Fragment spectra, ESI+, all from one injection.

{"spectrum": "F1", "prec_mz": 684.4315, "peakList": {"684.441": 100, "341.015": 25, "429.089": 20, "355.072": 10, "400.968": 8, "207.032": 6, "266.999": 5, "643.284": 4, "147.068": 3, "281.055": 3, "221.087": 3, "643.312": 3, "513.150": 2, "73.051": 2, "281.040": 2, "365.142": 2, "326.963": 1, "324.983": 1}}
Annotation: Unassigned. RT = 30.9 min

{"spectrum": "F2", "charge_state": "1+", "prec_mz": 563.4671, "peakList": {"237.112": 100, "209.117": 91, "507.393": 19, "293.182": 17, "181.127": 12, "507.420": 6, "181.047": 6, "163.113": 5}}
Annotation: C35H63O5+; most likely C35H62O5 as [M+H]+. No structure assigned. RT = 34.8 min.
Annotated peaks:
  m/z 163.113 C11H15O+
  m/z 209.117 C12H17O3+
  m/z 237.112 C13H17O4+

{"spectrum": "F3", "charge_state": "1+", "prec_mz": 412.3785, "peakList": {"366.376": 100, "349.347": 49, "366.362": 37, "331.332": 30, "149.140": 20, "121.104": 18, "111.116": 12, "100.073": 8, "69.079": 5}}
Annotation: Ion formula C25H50NO3+; adduct and structure open. RT = 35.6 min.
Annotated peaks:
  m/z 111.116 C8H15+
  m/z 349.347 C24H45O+
  m/z 366.376 C24H48NO+

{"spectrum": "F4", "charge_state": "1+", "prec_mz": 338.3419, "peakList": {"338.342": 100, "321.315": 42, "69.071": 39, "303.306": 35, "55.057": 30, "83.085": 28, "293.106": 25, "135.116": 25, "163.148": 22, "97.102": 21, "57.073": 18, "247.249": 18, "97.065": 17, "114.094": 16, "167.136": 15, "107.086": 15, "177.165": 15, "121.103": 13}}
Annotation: Ion formula C22H44NO+; adduct and structure open. RT = 34.5 min.
Annotated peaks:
  m/z 69.071 C5H9+
  m/z 83.085 C6H11+
  m/z 97.065 C6H9O+
  m/z 97.102 C7H13+
  m/z 107.086 C8H11+
  m/z 121.103 C9H13+
  m/z 135.116 C10H15+
  m/z 163.148 C12H19+
  m/z 177.165 C13H21+
  m/z 303.306 C22H39+
  m/z 321.315 C22H41O+
  m/z 338.342 precursor

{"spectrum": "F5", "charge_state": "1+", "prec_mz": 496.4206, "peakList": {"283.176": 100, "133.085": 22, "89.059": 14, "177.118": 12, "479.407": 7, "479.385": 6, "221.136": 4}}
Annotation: C26H58NO7+; most likely C26H54O7 as [M+NH4]+. No structure assigned. Likely class: Organooxygen compounds. RT = 34.1 min.
Possible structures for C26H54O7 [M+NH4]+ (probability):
  3,6,9,12,15,18-Hexaoxadotriacontan-1-ol, CCCCCCCCCCCCCCOCCOCCOCCOCCOCCOCCO 30%
  CCCCCCCCCCCCC(C)OCCOCCOCCOCCOCCOCCO (in silico) 7%
  not listed 63%
Annotated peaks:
  m/z 283.176 C12H27O7+

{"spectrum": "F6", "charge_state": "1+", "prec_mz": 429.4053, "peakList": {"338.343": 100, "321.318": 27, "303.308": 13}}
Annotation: Ion formula C25H53N2O3+; adduct and structure open. RT = 34.6 min.
Annotated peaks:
  m/z 321.318 C22H41O+
  m/z 338.343 C22H44NO+

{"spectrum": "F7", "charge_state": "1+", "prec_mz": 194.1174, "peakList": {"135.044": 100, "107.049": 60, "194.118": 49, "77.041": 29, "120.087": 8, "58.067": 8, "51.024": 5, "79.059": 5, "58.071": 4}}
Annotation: Ion formula C11H16NO2+; adduct and structure open. RT = 31.3 min.
Annotated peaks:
  m/z 107.049 C7H7O+
  m/z 135.044 C8H7O2+
  m/z 194.118 precursor

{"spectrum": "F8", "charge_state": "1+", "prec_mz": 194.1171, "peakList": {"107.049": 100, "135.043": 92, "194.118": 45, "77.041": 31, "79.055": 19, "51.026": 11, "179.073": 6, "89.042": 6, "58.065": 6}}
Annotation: Ion formula C11H16NO2+; adduct and structure open. RT = 32.5 min.
Annotated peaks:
  m/z 58.065 C3H8N+
  m/z 79.055 C6H7+
  m/z 107.049 C7H7O+
  m/z 135.043 C8H7O2+
  m/z 194.118 precursor

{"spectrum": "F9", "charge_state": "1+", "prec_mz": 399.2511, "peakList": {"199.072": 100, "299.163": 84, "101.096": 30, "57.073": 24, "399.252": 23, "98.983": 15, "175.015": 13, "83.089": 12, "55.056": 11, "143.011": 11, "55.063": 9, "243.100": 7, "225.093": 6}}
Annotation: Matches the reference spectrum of Tri(butoxyethyl)phosphate. Formula C18H39O7P, ion [M+H]+, structure CCCCOCCOP(=O)(OCCOCCCC)OCCOCCCC. (Organic acids and derivatives > Organic phosphoric acids and derivatives). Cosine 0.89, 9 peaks. RT = 30.7 min.
Annotated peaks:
  m/z 98.983 H4O4P+
  m/z 101.096 C6H13O+
  m/z 143.011 C2H8O5P+
  m/z 199.072 C6H16O5P+
  m/z 243.100 C8H20O6P+
  m/z 299.163 C12H28O6P+
  m/z 399.252 precursor

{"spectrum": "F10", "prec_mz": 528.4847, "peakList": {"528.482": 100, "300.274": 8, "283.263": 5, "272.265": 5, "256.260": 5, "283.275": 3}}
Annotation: Unknown. RT = 33.8 min

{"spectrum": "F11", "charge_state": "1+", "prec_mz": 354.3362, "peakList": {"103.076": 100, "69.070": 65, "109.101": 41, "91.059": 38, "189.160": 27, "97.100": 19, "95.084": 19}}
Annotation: Ion formula C22H44NO2+; adduct and structure open. RT = 33.9 min.
Annotated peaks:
  m/z 69.070 C5H9+
  m/z 103.076 C5H11O2+
  m/z 109.101 C8H13+

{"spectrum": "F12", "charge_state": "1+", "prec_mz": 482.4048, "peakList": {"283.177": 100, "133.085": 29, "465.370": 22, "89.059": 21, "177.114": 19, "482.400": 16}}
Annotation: C25H56NO7+; most likely C25H52O7 as [M+NH4]+. No structure assigned. RT = 33.2 min.
Possible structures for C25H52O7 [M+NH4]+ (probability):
  CCCCCCCCCCCCCOCCOCCOCCOCCOCCOCCO 22%
  CCCCCCCCCCCC(C)OCCOCCOCCOCCOCCOCCO (in silico) 10%
  not listed 68%
Annotated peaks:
  m/z 283.177 C12H27O7+

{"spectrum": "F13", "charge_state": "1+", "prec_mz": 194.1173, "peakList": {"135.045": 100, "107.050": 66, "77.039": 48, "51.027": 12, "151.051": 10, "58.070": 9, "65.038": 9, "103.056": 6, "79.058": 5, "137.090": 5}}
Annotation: Ion formula C11H16NO2+; adduct and structure open. RT = 36.6 min.
Annotated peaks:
  m/z 65.038 C5H5+
  m/z 77.039 C6H5+
  m/z 107.050 C7H7O+
  m/z 135.045 C8H7O2+

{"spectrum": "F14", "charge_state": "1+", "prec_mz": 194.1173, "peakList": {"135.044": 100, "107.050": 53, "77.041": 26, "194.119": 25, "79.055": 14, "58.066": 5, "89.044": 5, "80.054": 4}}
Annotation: Ion formula C11H16NO2+; adduct and structure open. RT = 36.1 min.
Annotated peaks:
  m/z 58.066 C3H8N+
  m/z 79.055 C6H7+
  m/z 107.050 C7H7O+
  m/z 135.044 C8H7O2+
  m/z 194.119 precursor

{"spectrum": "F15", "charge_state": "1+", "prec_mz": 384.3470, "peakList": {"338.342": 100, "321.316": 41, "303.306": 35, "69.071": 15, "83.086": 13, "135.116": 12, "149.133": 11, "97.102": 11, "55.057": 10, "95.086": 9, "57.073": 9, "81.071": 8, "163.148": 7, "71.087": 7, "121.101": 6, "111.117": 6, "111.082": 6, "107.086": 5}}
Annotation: C23H46NO3+; most likely C23H45NO3 as [M+H]+. No structure assigned. RT = 34.5 min.
Annotated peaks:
  m/z 69.071 C5H9+
  m/z 81.071 C6H9+
  m/z 83.086 C6H11+
  m/z 95.086 C7H11+
  m/z 97.102 C7H13+
  m/z 107.086 C8H11+
  m/z 111.117 C8H15+
  m/z 121.101 C9H13+
  m/z 149.133 C11H17+
  m/z 163.148 C12H19+
  m/z 303.306 C22H39+
  m/z 321.316 C22H41O+
  m/z 338.342 C22H44NO+

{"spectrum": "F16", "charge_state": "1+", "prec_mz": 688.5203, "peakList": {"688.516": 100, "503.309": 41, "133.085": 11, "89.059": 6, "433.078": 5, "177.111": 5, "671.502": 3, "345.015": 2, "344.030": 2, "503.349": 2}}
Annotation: C34H74NO12+; most likely C34H70O12 as [M+NH4]+. No structure assigned. Likely class: Organooxygen compounds. RT = 32.0 min.
Possible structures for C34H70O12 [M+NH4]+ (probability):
  CCCCCCCCCCCCOCCOCCOCCOCCOCCOCCOCCOCCOCCOCCOCCO 15%
  CCCCCCCCCCC(C)OCCOCCOCCOCCOCCOCCOCCOCCOCCOCCOCCO (in silico) 5%
  not listed 80%
Annotated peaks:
  m/z 89.059 C4H9O2+
  m/z 133.085 C6H13O3+
  m/z 503.309 C22H47O12+
  m/z 688.516 precursor

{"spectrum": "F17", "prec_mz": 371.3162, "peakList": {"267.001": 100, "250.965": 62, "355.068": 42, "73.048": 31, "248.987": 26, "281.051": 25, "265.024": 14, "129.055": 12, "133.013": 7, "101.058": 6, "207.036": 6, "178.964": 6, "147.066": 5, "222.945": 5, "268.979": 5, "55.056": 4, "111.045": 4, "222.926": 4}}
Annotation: Unassigned. RT = 31.4 min

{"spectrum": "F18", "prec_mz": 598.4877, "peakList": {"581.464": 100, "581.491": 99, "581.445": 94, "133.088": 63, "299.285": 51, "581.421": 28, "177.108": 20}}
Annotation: Unassigned. RT = 35.0 min

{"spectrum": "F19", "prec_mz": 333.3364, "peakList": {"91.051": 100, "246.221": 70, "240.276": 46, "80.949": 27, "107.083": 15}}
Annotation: Unassigned. RT = 35.6 min

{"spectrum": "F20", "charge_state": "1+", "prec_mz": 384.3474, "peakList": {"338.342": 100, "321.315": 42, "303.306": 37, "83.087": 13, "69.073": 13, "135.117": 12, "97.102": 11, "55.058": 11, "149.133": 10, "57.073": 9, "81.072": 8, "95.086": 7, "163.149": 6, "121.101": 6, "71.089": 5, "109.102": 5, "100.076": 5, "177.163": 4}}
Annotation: C23H46NO3+; most likely C23H45NO3 as [M+H]+. No structure assigned. RT = 34.6 min.
Possible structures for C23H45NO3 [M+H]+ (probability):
  23-amino-23-oxotricosanoic acid, NC(=O)CCCCCCCCCCCCCCCCCCCCCC(=O)O 14%
  not listed 86%
Annotated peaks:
  m/z 95.086 C7H11+
  m/z 97.102 C7H13+
  m/z 100.076 C5H10NO+
  m/z 109.102 C8H13+
  m/z 121.101 C9H13+
  m/z 135.117 C10H15+
  m/z 149.133 C11H17+
  m/z 163.149 C12H19+
  m/z 177.163 C13H21+
  m/z 303.306 C22H39+
  m/z 321.315 C22H41O+
  m/z 338.342 C22H44NO+

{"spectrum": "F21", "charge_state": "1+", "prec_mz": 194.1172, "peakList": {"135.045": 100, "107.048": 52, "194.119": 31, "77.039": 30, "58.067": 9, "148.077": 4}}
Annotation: Ion formula C11H16NO2+; adduct and structure open. RT = 31.2 min.
Annotated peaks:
  m/z 77.039 C6H5+
  m/z 135.045 C8H7O2+
  m/z 148.077 C9H10NO+
  m/z 194.119 precursor

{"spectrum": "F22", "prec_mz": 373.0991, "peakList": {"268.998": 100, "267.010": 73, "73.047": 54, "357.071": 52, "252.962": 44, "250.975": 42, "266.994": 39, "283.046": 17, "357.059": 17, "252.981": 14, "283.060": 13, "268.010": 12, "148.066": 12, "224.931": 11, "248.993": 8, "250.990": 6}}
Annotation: Unknown. RT = 32.5 min

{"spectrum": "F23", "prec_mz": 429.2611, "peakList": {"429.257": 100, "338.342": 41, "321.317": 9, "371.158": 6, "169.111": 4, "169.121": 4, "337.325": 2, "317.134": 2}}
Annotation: Not annotated. RT = 32.8 min

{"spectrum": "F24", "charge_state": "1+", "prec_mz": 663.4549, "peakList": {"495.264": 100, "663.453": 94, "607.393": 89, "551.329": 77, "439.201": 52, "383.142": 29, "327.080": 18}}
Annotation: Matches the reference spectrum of Tris(2,4-di-tert-butylphenyl)phosphate. Formula C42H63O4P, ion [M+H]+, structure CC(C)(C)c1ccc(OP(=O)(Oc2ccc(C(C)(C)C)cc2C(C)(C)C)Oc2ccc(C(C)(C)C)cc2C(C)(C)C)c(C(C)(C)C)c1. (Organic phosphoric acids and derivatives). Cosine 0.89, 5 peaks. RT = 36.9 min.
Annotated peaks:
  m/z 383.142 C22H24O4P+
  m/z 439.201 C26H32O4P+
  m/z 495.264 C30H40O4P+
  m/z 551.329 C34H48O4P+
  m/z 607.393 C38H56O4P+
  m/z 663.453 precursor

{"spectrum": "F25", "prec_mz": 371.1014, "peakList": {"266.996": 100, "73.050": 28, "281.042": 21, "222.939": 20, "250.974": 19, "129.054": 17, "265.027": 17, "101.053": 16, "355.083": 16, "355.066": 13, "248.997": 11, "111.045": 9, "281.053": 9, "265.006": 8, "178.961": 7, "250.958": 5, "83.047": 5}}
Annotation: Unassigned. RT = 36.7 min

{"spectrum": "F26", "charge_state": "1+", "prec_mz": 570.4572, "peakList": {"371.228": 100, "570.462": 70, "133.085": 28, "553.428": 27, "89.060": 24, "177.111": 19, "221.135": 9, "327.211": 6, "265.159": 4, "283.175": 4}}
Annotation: C29H64NO9+; most likely C29H60O9 as [M+NH4]+. No structure assigned. RT = 33.2 min.
Possible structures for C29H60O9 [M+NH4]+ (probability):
  CCCCCCCCCCCC(C)OCCOCCOCCOCCOCCOCCOCCOCCO 23%
  CCCCCCCCCCCCCOCCOCCOCCOCCOCCOCCOCCOCCO 6%
  CCCCCCC(CCCCCC)OCCOCCOCCOCCOCCOCCOCCOCCO (in silico) 3%
  not listed 68%
Annotated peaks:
  m/z 89.060 C4H9O2+
  m/z 133.085 C6H13O3+
  m/z 283.175 C12H27O7+
  m/z 371.228 C16H35O9+
  m/z 553.428 C29H61O9+
  m/z 570.462 precursor

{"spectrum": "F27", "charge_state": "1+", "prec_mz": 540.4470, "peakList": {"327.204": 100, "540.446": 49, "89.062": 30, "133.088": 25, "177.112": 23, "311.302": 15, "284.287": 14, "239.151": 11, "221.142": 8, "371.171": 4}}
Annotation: Ion formula C28H62NO8+; adduct and structure open. Likely class: Organooxygen compounds. RT = 34.1 min.
Annotated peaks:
  m/z 239.151 C13H21NO3+•
  m/z 327.204 C14H31O8+
  m/z 540.446 precursor

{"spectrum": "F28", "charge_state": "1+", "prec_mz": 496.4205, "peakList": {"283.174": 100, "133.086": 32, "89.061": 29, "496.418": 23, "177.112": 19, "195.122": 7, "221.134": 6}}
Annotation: C26H58NO7+; most likely C26H54O7 as [M+NH4]+. No structure assigned. Likely class: Organooxygen compounds. RT = 34.0 min.
Possible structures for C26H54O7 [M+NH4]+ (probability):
  3,6,9,12,15,18-Hexaoxadotriacontan-1-ol, CCCCCCCCCCCCCCOCCOCCOCCOCCOCCOCCO 30%
  CCCCCCCCCCCCC(C)OCCOCCOCCOCCOCCOCCO (in silico) 7%
  not listed 63%
Annotated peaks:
  m/z 195.122 C8H19O5+
  m/z 283.174 C12H27O7+
  m/z 496.418 precursor

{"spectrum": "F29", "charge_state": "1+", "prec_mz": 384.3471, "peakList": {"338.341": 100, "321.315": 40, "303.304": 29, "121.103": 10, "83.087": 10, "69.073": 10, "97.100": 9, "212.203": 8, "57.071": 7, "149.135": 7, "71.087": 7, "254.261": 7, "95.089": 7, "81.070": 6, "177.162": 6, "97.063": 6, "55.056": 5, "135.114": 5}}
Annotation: C23H46NO3+; most likely C23H45NO3 as [M+H]+. No structure assigned. RT = 34.4 min.
Annotated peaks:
  m/z 57.071 C4H9+
  m/z 81.070 C6H9+
  m/z 97.100 C7H13+
  m/z 303.304 C22H39+
  m/z 321.315 C22H41O+
  m/z 338.341 C22H44NO+

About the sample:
Source given for the study: vinegar
Acquired on: Agilent 5977B,  TripleTOF5600
Material: commercial vinegar
Study: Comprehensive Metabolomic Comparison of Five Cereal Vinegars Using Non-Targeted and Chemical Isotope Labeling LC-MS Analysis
Tags: GC-MS, LC-MS
MassIVE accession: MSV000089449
